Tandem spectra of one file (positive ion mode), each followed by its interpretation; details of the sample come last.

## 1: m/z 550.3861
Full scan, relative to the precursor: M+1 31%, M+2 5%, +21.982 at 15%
86.097 9 C5H12N+
104.107 11 C5H14NO+
184.073 100 C5H15NO4P+
550.386 10 C28H57NO7P+ (precursor)
ID: LPC 20:1, C28H56NO7P, [M+H]+; lysophosphatidylcholine by its class-specific fragments. Retention 623 s. Energy setting: 30.

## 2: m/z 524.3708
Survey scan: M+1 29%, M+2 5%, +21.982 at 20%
60.081 5 C3H10N+
86.097 17 C5H12N+
104.107 78 C5H14NO+
125.000 6 C2H6O4P+
184.073 100 C5H15NO4P+
506.360 9
524.370 28 C26H55NO7P+ (precursor)
ID: lysophosphatidylcholine; LPC 18:0; C26H54NO7P; [M+H]+. Retention 627 s. Energy setting: 30.

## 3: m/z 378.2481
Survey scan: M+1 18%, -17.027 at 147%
88.112 8
102.128 7
129.018 96 C5H5O4+
139.002 5
157.013 9 C6H5O5+
185.081 100 C9H13O4+
259.153 30
ID: Ion formula C18H36NO7+; adduct and structure open. Likely class: Carboxylic acids and derivatives. Retention 628 s. Energy setting: 30.

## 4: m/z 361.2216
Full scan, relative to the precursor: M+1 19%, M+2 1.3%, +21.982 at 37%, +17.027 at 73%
129.018 100 C5H5O4+
139.002 5
157.013 9 C6H5O5+
185.081 63 C9H13O4+
259.154 5
ID: Neutral formula C18H32O7 ([M+H]+); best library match Tributyl citrate, SMILES CCCCOC(=O)CC(O)(CC(=O)OCCCC)C(=O)OCCCC. Isomers are not excluded. Retention 625 s. Energy setting: 30.

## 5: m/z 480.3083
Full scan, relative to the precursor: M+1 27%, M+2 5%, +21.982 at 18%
62.061 12 C2H8NO+
69.070 8 C5H9+
72.000 8
83.086 5 C6H11+
95.086 5 C7H11+
97.101 5 C7H13+
308.295 7 C20H38NO+
339.289 100
ID: lysophosphatidylethanolamine; LPE 18:1; C23H46NO7P; [M+H]+. The chain is known only by its carbons and double bonds. Retention 626 s. Energy setting: 30.

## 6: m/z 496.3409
60.081 4 C3H10N+
86.097 15 C5H12N+
89.060 17
104.107 100 C5H14NO+
125.000 6 C2H6O4P+
133.086 11
184.073 74 C5H15NO4P+
283.175 5
478.329 7
479.391 4
ID: LPC 16:0, C24H50NO7P, [M+H]+ (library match). Branching and the place of the chain on the backbone are not determined. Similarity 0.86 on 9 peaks. Retention 618 s. Energy setting: 30.

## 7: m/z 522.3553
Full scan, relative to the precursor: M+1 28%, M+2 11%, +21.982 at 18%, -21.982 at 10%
86.097 12 C5H12N+
88.113 8 C5H14N+
104.107 57 C5H14NO+
184.073 100 C5H15NO4P+
504.343 7
522.352 23 C26H53NO7P+ (precursor)
ID: Level 3: LPC 18:1 | C26H52NO7P | [M+H]+. Retention 627 s. Energy setting: 30.

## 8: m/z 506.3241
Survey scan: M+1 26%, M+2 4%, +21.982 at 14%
62.061 18 C2H8NO+
67.055 7 C5H7+
69.071 7 C5H9+
81.070 8 C6H9+
86.097 15
88.113 6 C5H14N+
95.086 13 C7H11+
97.101 7 C7H13+
109.101 7 C8H13+
273.256 6
291.269 7 C20H35O+
334.310 13
365.305 100
463.267 10
ID: Fragments are those of a lysophosphatidylethanolamine. Mass fits LPE 20:2, C25H48NO7P, as [M+H]+. Retention 626 s. Energy setting: 30.

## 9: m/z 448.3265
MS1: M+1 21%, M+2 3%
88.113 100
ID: Formula only (level 4): ion C23H46NO7+; adduct uncertain. Retention 621 s. Energy setting: 30.

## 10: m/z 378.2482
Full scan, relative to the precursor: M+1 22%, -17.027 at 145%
57.071 4 C4H9+
88.113 8
97.035 4
102.128 6
129.018 98 C5H5O4+
139.003 5
157.013 11 C6H5O5+
185.080 100 C9H13O4+
259.154 28
ID: Ion formula C18H36NO7+; adduct and structure open. Retention 617 s. Energy setting: 30.

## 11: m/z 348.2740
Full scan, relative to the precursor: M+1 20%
55.055 49 C4H7+
57.071 25 C4H9+
67.055 62 C5H7+
69.071 67 C5H9+
71.086 26 C5H11+
79.055 66 C6H7+
81.070 100 C6H9+
93.070 55 C7H9+
97.037 23
97.102 43 C7H13+
107.086 50 C8H11+
109.101 41 C8H13+
135.080 36 C9H11O+
172.133 99
ID: Ion formula C18H38NO5+; adduct and structure open. Retention 617 s. Energy setting: 30.

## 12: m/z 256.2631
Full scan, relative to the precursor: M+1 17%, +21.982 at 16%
57.071 3 C4H9+
69.071 1 C5H9+
71.086 2 C5H11+
74.061 2 C3H8NO+
83.086 1 C6H11+
85.102 1 C6H13+
88.076 7 C4H10NO+
89.060 1
102.092 4 C5H12NO+
116.107 1 C6H14NO+
256.263 100 C16H34NO+ (precursor)
ID: Palmitamide, C16H33NO, [M+H]+, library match (level 2). SMILES CCCCCCCCCCCCCCCC(N)=O Lipid shorthand: FA 16:0 amide. The spectrum does not place double bonds or branches. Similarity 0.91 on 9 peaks. Retention 616 s. Energy setting: 30.

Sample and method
Species: Mus musculus
Acquired on: Thermo Q Exactive Plus Orbitrap
Study design: Mouse N2A cells lacking Piezo1 were transfected with an empty tdTomato vector (mock), TMEM120A or TMEM120B. Lipid profiles were compared to test whether TMEM120A changes cellular lipid content, which could explain its inhibition of PIEZO2 channels.
Sample metadata: method: positive ionization, reversed phase lipidomics; strain: N2A Piezo1 knockout cell line; material: Neuro2A cells; time: 48 hours after transfection; chromatography: Reversed phase; Agilent InfinityLab Poroshell 120 EC-C18 (100 x 3mm,2.7um)
Dataset: Analysis of lipid profiles of N2A-Pz1-KO cells expressing tdTOMATO-vector (mock), TMEM120A, or TMEM120B
